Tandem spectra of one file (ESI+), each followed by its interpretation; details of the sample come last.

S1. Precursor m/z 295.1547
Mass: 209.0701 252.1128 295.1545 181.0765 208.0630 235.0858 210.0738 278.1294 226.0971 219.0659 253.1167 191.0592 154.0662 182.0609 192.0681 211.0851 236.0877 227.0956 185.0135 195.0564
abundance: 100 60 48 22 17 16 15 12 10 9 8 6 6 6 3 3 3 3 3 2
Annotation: Likely formula C17H18N4O ([M+H]+, ion C17H19N4O+). Estimated probability 0.94. Observed at 46 s.
Candidates for C17H18N4O [M+H]+, with the chance of each: 6-piperazin-1-yl-11H-benzo[b][1,4]benzodiazepin-3-ol, Oc1ccc2c(c1)N=C(N1CCNCC1)c1ccccc1N2 (18%); O=C1CC=CC2=C1C(N1CCNCC1)=Nc1ccccc1N2 (6%); 6-piperazin-1-yl-11H-benzo[b][1,4]benzodiazepin-2-ol, Oc1ccc2c(c1)Nc1ccccc1C(N1CCNCC1)=N2 (in silico) (5%); not listed (71%)
Peaks: m/z 295.1545 C17H19N4O+ precursor; m/z 278.1294 C17H16N3O+ (NH3 lost); m/z 252.1128 C15H14N3O+ (C2H5N lost); m/z 235.0858 C15H11N2O+ (C2H8N2 lost); m/z 226.0971 C13H12N3O+ (C4H7N lost); m/z 209.0701 C13H9N2O+ (C4H10N2 lost); m/z 191.0592 C13H7N2+ (C4H12N2O lost); m/z 182.0609 C12H8NO+ (C5H11N3 lost); m/z 181.0765 C12H9N2+ (C5H10N2O lost); m/z 154.0662 C11H8N+ (C6H11N3O lost)

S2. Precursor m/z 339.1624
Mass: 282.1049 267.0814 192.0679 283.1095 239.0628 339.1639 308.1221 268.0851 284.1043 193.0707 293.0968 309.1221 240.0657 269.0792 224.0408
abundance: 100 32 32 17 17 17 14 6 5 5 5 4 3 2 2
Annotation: Likely formula C19H22N4S ([M+H]+, ion C19H23N4S+). Estimated probability 0.96. Observed at 200 s.
Candidates for C19H22N4S [M+H]+, with the chance of each: CSc1ccc2c(c1)N=C(N1CCN(C)CC1)c1ccccc1N2 (20%); CSc1ccc2c(c1)C(N1CCN(C)CC1)=Nc1ccccc1N2 (in silico) (12%); not listed (68%)
Peaks: m/z 339.1639 C19H23N4S+ precursor; m/z 308.1221 C18H18N3S+ (CH5N lost); m/z 282.1049 C16H16N3S+ (C3H7N lost); m/z 239.0628 C14H11N2S+ (C5H12N2 lost)

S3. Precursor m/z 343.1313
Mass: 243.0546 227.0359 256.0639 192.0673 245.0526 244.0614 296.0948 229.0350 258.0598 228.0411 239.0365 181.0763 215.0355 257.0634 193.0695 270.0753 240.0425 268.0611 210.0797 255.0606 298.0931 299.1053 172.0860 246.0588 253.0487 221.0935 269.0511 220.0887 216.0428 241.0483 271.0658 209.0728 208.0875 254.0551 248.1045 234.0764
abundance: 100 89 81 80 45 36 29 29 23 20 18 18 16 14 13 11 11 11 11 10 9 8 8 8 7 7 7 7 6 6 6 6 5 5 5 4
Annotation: Tentative: Clozapine N-oxide (C18H19ClN4O, [M+H]+), C[N+]1([O-])CCN(C2=Nc3cc(Cl)ccc3Nc3ccccc32)CC1, or a close isomer. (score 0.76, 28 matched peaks). Observed at 233 s.
Peaks: m/z 299.1053 C16H16ClN4+ (C2H4O lost); m/z 296.0948 C17H15ClN3+ (CH5NO lost); m/z 268.0611 C15H11ClN3+ (C3H9NO lost); m/z 256.0639 C14H11ClN3+ (C4H9NO lost); m/z 244.0614 C13H11ClN3+ (C5H9NO lost); m/z 243.0546 C15H12ClO+ (C3H8N4 lost); m/z 239.0365 C14H8ClN2+ (C4H12N2O lost); m/z 227.0359 C13H8ClN2+ (C5H12N2O lost); m/z 215.0355 C12H8ClN2+ (C6H12N2O lost); m/z 210.0797 C10H13ClN3+ (C8H7NO lost); m/z 172.0860 C10H10N3+ (C8H10ClNO lost)

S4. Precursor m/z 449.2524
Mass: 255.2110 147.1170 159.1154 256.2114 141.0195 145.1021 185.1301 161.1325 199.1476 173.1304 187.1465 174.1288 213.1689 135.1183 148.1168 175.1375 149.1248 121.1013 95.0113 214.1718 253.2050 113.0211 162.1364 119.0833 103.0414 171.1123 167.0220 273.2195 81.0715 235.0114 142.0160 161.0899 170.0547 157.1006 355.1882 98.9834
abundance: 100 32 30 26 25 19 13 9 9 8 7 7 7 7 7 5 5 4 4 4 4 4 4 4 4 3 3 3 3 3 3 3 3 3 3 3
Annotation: Ion formula C25H37O7+; adduct and structure open. Class: Steroids and steroid derivatives. Estimated probability 0.99. Observed at 239 s.
Candidates for C25H38O8 [M+H-H2O]+, with the chance of each: Androsterone glucuronide, CC12CCC3C(CCC4CC(OC5OC(C(=O)O)C(O)C(O)C5O)CCC43C)C1CCC2=O (30%); 5alpha-dihydrotestosterone 17-O-(beta-glucuronate), CC12CCC(=O)CC1CCC1C2CCC2(C)C(OC3OC(C(=O)O)C(O)C(O)C3O)CCC12 (12%); not listed (58%)
Peaks: m/z 255.2110 C19H27+ (C6H10O7 lost); m/z 199.1476 C15H19+; m/z 187.1465 C14H19+; m/z 185.1301 C14H17+; m/z 173.1304 C13H17+; m/z 161.1325 C12H17+; m/z 159.1154 C12H15+; m/z 147.1170 C11H15+; m/z 145.1021 C11H13+; m/z 141.0195 C6H5O4+; m/z 135.1183 C10H15+; m/z 121.1013 C9H13+; m/z 95.0113 C5H3O2+

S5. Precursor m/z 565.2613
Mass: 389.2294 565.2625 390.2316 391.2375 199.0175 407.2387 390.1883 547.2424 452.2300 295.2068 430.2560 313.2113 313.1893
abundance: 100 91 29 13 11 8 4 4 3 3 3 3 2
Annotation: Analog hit: Cholic acid glucuronide | CC(CCC(=O)O)C1CCC2C3C(O)CC4CC(OC5OC(C(=O)O)C(O)C(O)C5O)CCC4(C)C3CC(O)C12C | [M+Na]+ | delta -42.0470 | -C3H6. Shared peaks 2, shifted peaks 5. Ion C27H42NaO11+, neutral C27H42O11. The formula is firmer than the structure. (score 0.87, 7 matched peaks). Observed at 243 s.
Peaks: m/z 565.2625 C27H42NaO11+ precursor; m/z 389.2294 C21H34NaO5+ (C6H8O6 lost); m/z 313.2113 C19H30NaO2+; m/z 295.2068 C21H27O+

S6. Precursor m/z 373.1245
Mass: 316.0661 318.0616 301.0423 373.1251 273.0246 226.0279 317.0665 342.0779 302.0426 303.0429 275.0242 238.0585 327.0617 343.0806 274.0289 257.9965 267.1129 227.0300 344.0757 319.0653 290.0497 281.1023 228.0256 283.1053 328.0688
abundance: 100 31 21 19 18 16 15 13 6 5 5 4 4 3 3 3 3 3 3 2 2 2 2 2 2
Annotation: Likely formula C19H21ClN4S ([M+H]+, ion C19H22ClN4S+). Class: Benzodiazepines. Estimated probability 0.91. Observed at 246 s.
Peaks: m/z 373.1251 C19H22ClN4S+ precursor; m/z 342.0779 C18H17ClN3S+ (CH5N lost); m/z 316.0661 C16H15ClN3S+ (C3H7N lost); m/z 303.0429 C14H12ClN4S+ (C5H10 lost); m/z 273.0246 C14H10ClN2S+ (C5H12N2 lost)

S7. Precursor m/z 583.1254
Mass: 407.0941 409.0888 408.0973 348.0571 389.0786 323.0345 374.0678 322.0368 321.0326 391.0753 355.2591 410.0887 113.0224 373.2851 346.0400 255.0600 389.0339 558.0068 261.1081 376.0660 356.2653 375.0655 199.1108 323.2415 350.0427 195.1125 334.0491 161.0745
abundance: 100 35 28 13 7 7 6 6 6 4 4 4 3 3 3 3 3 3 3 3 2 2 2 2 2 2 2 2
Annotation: No annotation. Observed at 248 s.

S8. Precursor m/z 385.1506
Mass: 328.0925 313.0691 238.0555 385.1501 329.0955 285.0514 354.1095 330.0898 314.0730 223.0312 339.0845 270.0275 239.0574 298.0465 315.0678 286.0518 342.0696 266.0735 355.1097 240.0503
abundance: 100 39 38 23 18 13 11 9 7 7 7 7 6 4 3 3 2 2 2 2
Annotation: Likely formula C20H24N4S2 ([M+H]+, ion C20H25N4S2+). Estimated probability 0.93. Observed at 252 s.
Peaks: m/z 385.1501 C20H25N4S2+ precursor; m/z 354.1095 C19H20N3S2+ (CH5N lost); m/z 328.0925 C17H18N3S2+ (C3H7N lost); m/z 298.0465 C15H12N3S2+ (C5H13N lost); m/z 285.0514 C15H13N2S2+ (C5H12N2 lost); m/z 223.0312 C13H7N2S+ (C7H18N2S lost)

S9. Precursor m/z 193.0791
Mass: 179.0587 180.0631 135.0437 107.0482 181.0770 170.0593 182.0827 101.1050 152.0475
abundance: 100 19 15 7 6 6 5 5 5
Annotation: No confident match or formula. Observed at 253 s.

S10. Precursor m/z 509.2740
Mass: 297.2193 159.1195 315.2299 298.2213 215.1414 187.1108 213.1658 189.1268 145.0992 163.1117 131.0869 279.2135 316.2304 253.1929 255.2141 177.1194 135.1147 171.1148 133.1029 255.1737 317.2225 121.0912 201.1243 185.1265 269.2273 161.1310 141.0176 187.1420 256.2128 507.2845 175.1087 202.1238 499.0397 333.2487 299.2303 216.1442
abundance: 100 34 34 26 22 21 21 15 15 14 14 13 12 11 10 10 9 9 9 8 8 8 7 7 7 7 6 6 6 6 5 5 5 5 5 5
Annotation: Ion formula C27H41O9+; adduct and structure open. Estimated probability 0.95. Observed at 253 s.
Peaks: m/z 317.2225 C24H29+ (C3H12O9 lost); m/z 315.2299 C21H31O2+ (C6H10O7 lost); m/z 297.2193 C21H29O+; m/z 279.2135 C14H31O5+; m/z 269.2273 C20H29+; m/z 255.1737 C18H23O+; m/z 253.1929 C19H25+; m/z 215.1414 C15H19O+; m/z 189.1268 C13H17O+; m/z 187.1108 C13H15O+; m/z 171.1148 C13H15+; m/z 163.1117 C11H15O+; m/z 161.1310 C12H17+; m/z 145.0992 C11H13+; m/z 141.0176 C6H5O4+; m/z 135.1147 C10H15+; m/z 131.0869 C10H11+

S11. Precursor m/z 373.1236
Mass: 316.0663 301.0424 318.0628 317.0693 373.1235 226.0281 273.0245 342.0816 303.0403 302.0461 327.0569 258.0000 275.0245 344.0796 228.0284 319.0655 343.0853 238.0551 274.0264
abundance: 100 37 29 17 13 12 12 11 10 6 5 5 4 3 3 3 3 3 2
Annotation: Likely formula C19H21ClN4S ([M+H]+, ion C19H22ClN4S+). Estimated probability 0.92. Observed at 269 s.
Peaks: m/z 373.1235 C19H22ClN4S+ precursor; m/z 342.0816 C18H17ClN3S+ (CH5N lost); m/z 316.0663 C16H15ClN3S+ (C3H7N lost); m/z 273.0245 C14H10ClN2S+ (C5H12N2 lost)

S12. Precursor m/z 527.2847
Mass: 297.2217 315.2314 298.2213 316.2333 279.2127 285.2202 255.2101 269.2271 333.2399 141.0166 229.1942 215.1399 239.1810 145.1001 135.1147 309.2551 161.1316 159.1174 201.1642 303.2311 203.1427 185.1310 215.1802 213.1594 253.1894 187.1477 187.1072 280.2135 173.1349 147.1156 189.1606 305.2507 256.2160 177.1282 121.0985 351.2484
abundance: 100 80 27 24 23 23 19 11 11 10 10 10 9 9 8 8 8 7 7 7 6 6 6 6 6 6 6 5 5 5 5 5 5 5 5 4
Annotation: Likely formula C27H42O10 ([M+H]+, ion C27H43O10+). Class: Steroids and steroid derivatives. Estimated probability 0.98. Observed at 269 s.
Candidates for C27H42O10 [M+H]+, with the chance of each: CC12CCC(O)CC1CCC1C2CCC2(C)C1CCC2(O)C(=O)COC1OC(C(=O)O)C(O)C(O)C1O (15%); CC12CCC(OC3OC(C(=O)O)C(O)C(O)C3O)CC1CCC1C2CCC2(C)C1CCC2(O)C(=O)CO (7%); CC12CC(=O)C3C(CCC4CC(OC5OC(C(=O)O)C(O)C(O)C5O)CCC43C)C1CCC2C(O)CO (7%); not listed (71%)
Peaks: m/z 351.2484 C21H35O4+ (C6H8O6 lost); m/z 333.2399 C21H33O3+ (C6H10O7 lost); m/z 315.2314 C21H31O2+; m/z 309.2551 C23H33+; m/z 303.2311 C20H31O2+; m/z 297.2217 C21H29O+; m/z 285.2202 C20H29O+; m/z 269.2271 C20H29+; m/z 255.2101 C19H27+; m/z 239.1810 C18H23+; m/z 229.1942 C17H25+; m/z 215.1802 C16H23+; m/z 215.1399 C15H19O+; m/z 203.1427 C14H19O+; m/z 201.1642 C15H21+; m/z 187.1477 C14H19+; m/z 185.1310 C14H17+; m/z 177.1282 C12H17O+; m/z 161.1316 C12H17+; m/z 159.1174 C12H15+; m/z 147.1156 C11H15+; m/z 145.1001 C11H13+; m/z 141.0166 C6H5O4+; m/z 135.1147 C10H15+

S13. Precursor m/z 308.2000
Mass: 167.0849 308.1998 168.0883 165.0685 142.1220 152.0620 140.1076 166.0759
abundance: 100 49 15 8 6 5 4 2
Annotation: Level 2: benztropine | C21H25NO | [M+H]+ | CN1C2CCC1CC(OC(c1ccccc1)c1ccccc1)C2. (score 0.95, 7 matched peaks). Observed at 279 s.
Peaks: m/z 308.1998 C21H26NO+ precursor; m/z 167.0849 C13H11+ (piece *C(c1ccccc1)c1ccccc1); m/z 165.0685 C13H9+ (C8H17NO lost); m/z 142.1220 C8H16NO+ (piece *OC1CC2CCC(C1)N2C); m/z 140.1076 C8H14NO+ (piece *OC1CC2CCC(C1)N2C)

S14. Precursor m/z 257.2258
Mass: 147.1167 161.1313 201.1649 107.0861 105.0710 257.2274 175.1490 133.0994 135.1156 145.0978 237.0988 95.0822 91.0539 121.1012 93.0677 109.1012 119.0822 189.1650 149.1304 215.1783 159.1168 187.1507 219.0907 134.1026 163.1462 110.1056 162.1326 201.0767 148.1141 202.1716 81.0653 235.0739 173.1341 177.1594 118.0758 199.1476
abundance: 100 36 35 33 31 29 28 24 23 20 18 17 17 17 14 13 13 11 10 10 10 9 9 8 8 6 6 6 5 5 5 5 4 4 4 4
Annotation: Ion formula C19H29+; adduct and structure open. Estimated probability 0.99. Observed at 286 s.
Peaks: m/z 257.2274 C19H29+ precursor; m/z 215.1783 C16H23+ (C3H6 lost); m/z 201.1649 C15H21+ (C4H8 lost); m/z 189.1650 C14H21+ (C5H8 lost); m/z 175.1490 C13H19+ (C6H10 lost); m/z 173.1341 C13H17+ (C6H12 lost); m/z 163.1462 C12H19+ (C7H10 lost); m/z 161.1313 C12H17+ (C7H12 lost); m/z 159.1168 C12H15+ (C7H14 lost); m/z 149.1304 C11H17+ (C8H12 lost); m/z 147.1167 C11H15+ (C8H14 lost); m/z 135.1156 C10H15+ (C9H14 lost); m/z 133.0994 C10H13+ (C9H16 lost); m/z 121.1012 C9H13+ (C10H16 lost); m/z 109.1012 C8H13+ (C11H16 lost); m/z 107.0861 C8H11+ (C11H18 lost); m/z 105.0710 C8H9+ (C11H20 lost); m/z 91.0539 C7H7+ (C12H22 lost)

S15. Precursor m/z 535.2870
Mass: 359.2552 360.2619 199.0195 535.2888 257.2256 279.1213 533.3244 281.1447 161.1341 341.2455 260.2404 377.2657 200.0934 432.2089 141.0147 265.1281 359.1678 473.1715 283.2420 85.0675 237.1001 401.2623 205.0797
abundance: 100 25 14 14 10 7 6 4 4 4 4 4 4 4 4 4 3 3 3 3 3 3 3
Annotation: Likely formula C27H44O9 ([M+Na]+, ion C27H44NaO9+). Estimated probability 0.94. Observed at 287 s.
Candidates for C27H44O9 [M+Na]+, with the chance of each: Pregnanetriol 3a-O-b-glucuronide, CC(O)C1(O)CCC2C3CCC4CC(OC5OC(C(=O)O)C(O)C(O)C5O)CCC4(C)C3CCC21C (9%); CC(O)C1CCC2C3CC(O)C4CC(OC5OC(C(=O)O)C(O)C(O)C5O)CCC4(C)C3CCC12C (4%); not listed (87%)
Peaks: m/z 535.2888 C27H44NaO9+ precursor; m/z 359.2552 C21H36NaO3+ (C6H8O6 lost)

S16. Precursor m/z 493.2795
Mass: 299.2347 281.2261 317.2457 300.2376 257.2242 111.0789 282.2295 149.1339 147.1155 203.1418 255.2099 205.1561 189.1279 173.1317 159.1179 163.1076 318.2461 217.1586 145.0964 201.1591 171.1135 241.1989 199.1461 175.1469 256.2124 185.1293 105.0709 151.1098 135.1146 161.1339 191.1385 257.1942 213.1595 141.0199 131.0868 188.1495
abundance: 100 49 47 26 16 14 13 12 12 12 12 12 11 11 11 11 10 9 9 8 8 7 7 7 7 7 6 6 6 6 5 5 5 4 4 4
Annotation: Ion formula C27H41O8+; adduct and structure open. Class: Steroids and steroid derivatives. Estimated probability 0.99. Observed at 298 s.
Peaks: m/z 317.2457 C21H33O2+ (C6H8O6 lost); m/z 299.2347 C21H31O+ (C6H10O7 lost); m/z 281.2261 C21H29+; m/z 257.2242 C19H29+; m/z 255.2099 C19H27+; m/z 217.1586 C15H21O+; m/z 205.1561 C14H21O+; m/z 203.1418 C14H19O+; m/z 199.1461 C15H19+; m/z 189.1279 C13H17O+; m/z 175.1469 C13H19+; m/z 173.1317 C13H17+; m/z 161.1339 C12H17+; m/z 159.1179 C12H15+; m/z 151.1098 C10H15O+; m/z 149.1339 C11H17+; m/z 147.1155 C11H15+; m/z 135.1146 C10H15+; m/z 131.0868 C10H11+; m/z 111.0789 C7H11O+; m/z 105.0709 C8H9+

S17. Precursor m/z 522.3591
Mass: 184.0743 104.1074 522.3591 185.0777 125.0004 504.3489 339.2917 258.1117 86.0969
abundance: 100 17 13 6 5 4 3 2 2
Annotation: Ion formula C26H53NO7P+; adduct and structure open. Class: Glycerophospholipids. Estimated probability 1.00. Observed at 403 s.
Peaks: m/z 522.3591 C26H53NO7P+ precursor; m/z 125.0004 C2H6O4P+; m/z 104.1074 C5H14NO+

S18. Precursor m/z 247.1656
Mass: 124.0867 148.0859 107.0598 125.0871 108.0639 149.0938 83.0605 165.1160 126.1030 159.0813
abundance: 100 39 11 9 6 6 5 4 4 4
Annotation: Best ion formula, uncertain: C12H19N6+. Estimated probability 0.74. Observed at 729 s.
Peaks: m/z 148.0859 C8H10N3+ (C4H9N3 lost); m/z 124.0867 C6H10N3+ (C6H9N3 lost); m/z 107.0598 C6H7N2+ (C6H12N4 lost); m/z 83.0605 C4H7N2+ (C8H12N4 lost)

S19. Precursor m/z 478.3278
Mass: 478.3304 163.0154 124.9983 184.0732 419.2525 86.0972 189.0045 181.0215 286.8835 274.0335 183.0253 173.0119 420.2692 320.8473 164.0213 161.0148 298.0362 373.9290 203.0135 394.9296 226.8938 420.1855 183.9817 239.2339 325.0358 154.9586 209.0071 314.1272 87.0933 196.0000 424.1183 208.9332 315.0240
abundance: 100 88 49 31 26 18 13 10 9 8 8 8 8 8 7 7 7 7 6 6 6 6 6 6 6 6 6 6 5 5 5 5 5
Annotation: Ion formula C24H49NO6P+; adduct and structure open. Estimated probability 0.97. Observed at 732 s.
Peaks: m/z 478.3304 C24H49NO6P+ precursor; m/z 419.2525 C21H40O6P+ (C3H9N lost); m/z 239.2339 C16H31O+; m/z 196.0000 C4H7NO6P+; m/z 163.0154 C5H8O4P+; m/z 124.9983 C2H6O4P+; m/z 86.0972 C5H12N+

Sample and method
Source: Homo sapiens
MS platform: maXis
Material: plasma
Project: S aureus infection biomarkers
MassIVE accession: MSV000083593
